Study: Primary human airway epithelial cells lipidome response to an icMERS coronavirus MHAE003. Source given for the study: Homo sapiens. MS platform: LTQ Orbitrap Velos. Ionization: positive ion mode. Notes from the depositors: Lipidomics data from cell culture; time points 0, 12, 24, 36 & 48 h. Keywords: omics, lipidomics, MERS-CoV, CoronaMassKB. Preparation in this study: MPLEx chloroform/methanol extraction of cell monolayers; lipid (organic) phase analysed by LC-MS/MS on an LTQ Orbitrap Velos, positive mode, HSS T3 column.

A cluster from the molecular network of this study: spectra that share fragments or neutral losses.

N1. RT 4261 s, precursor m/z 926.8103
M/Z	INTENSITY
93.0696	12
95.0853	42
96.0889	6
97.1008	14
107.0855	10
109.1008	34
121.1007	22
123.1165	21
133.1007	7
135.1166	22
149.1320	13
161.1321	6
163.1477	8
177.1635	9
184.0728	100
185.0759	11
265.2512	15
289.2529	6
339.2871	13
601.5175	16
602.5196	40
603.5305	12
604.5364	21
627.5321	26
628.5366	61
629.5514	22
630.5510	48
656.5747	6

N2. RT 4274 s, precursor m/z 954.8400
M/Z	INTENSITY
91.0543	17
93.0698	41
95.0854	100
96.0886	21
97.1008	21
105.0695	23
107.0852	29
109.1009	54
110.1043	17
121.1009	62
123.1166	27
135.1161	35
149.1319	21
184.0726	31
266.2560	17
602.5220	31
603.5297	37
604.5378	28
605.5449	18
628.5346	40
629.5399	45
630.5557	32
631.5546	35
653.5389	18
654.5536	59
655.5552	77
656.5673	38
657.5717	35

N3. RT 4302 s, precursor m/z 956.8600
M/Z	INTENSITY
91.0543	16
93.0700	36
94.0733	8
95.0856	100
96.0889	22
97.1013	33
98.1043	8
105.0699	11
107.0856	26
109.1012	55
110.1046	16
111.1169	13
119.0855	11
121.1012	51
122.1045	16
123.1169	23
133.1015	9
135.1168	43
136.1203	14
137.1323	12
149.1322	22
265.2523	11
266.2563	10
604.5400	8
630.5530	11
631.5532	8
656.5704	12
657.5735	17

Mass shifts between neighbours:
N3 vs N2: delta m/z 2.0200, +H2
N2 vs N1: delta m/z 28.0297, +C2H4

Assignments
N3: [M+NH4]+ of C61H110O6. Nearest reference: TG 58:4; the fit is partial. Compound class: triacylglycerol.
N2: Propagated from N3 (-H2): C61H108O6 as [M+NH4]+. Most simply two fewer hydrogens (one more ring or double bond), position undetermined.
N1: Lipid: TG 56:5 (C59H104O6, [M+NH4]+).
